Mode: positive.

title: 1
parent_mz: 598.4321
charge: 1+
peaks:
  67.0551: 880  # C5H7+
  79.0550: 785  # C6H7+
  81.0342: 507  # C5H5O+
  81.0706: 1000  # C6H9+
  91.0548: 677  # C7H7+
  93.0705: 813  # C7H9+
  95.0861: 610  # C7H11+
  105.0702: 620  # C8H9+
  107.0859: 480  # C8H11+
  119.0860: 595  # C9H11+
  121.1016: 527  # C9H13+
  285.1690: 547  # C15H25O5+
  335.2581: 598  # C21H35O3+
  545.3816: 557
Call: Ion C33H60NO8+, likely [M+NH4]+ of C33H56O8; structure open. Collision energy 27.5.

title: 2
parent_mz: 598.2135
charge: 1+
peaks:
  69.0343: 134  # C4H5O+
  81.0342: 155  # C5H5O+
  85.0291: 346  # C4H5O2+
  87.0083: 134  # C3H3O3+
  97.0290: 164  # C5H5O2+
  107.0496: 107  # C7H7O+
  109.0288: 138  # C6H5O2+
  127.0392: 228  # C6H7O3+
  135.0443: 139  # C8H7O2+
  137.0597: 142  # C8H9O2+
  145.0496: 130  # C6H9O4+
  273.1122: 1000  # C16H17O4+
  297.1121: 130  # C18H17O4+
  315.1232: 145  # C18H19O5+
Call: Ion C27H36NO14+, likely [M+NH4]+ of C27H32O14; structure open. Collision energy 27.5.

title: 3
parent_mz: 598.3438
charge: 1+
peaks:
  55.0551: 571  # C4H7+
  57.0343: 238  # C3H5O+
  67.0550: 1000  # C5H7+
  79.0549: 282  # C6H7+
  81.0705: 328  # C6H9+
  85.0290: 296  # C4H5O2+
  97.1017: 430  # C7H13+
  109.1014: 939  # C8H13+
  125.0962: 521  # C8H13O+
  173.1172: 421  # C9H17O3+
  229.1435: 983  # C12H21O4+
  257.1379: 225  # C13H21O5+
  283.1534: 236  # C15H23O5+
  301.1647: 546  # C15H25O6+
Call: Ion C27H52NO13+, likely [M+NH4]+ of C27H48O13; structure open. Collision energy 27.5.

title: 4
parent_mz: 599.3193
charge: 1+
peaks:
  55.0551: 130  # C4H7+
  57.0343: 66  # C3H5O+
  57.0708: 66  # C4H9+
  67.0551: 107  # C5H7+
  69.0707: 206  # C5H9+
  81.0705: 134  # C6H9+
  83.0862: 128  # C6H11+
  93.0705: 63  # C7H9+
  95.0860: 125  # C7H11+
  97.1017: 79  # C7H13+
  98.9847: 73  # H4O4P+
  109.1016: 52  # C8H13+
  121.1014: 63  # C9H13+
  339.2893: 1000  # C21H39O3+
Call: Lipid LPI 18:1 (C27H51O12P, [M+H]+); chains and positions are not fixed. Collision energy 27.5.

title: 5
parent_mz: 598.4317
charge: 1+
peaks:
  67.0551: 779  # C5H7+
  79.0549: 646  # C6H7+
  81.0342: 707  # C5H5O+
  81.0706: 774  # C6H9+
  91.0549: 477  # C7H7+
  93.0705: 688  # C7H9+
  95.0861: 471  # C7H11+
  105.0703: 519  # C8H9+
  107.0859: 461  # C8H11+
  121.1013: 457  # C9H13+
  211.1328: 530  # C12H19O3+
  285.1689: 484  # C15H25O5+
  335.2585: 648  # C21H35O3+
  545.3832: 1000  # C33H53O6+ loss of 2 H2O + NH3
Call: Ion C33H60NO8+, likely [M+NH4]+ of C33H56O8; structure open. Collision energy 27.5.

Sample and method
Study organism: Stemona japonica
Acquired on: Q Exactive
Project: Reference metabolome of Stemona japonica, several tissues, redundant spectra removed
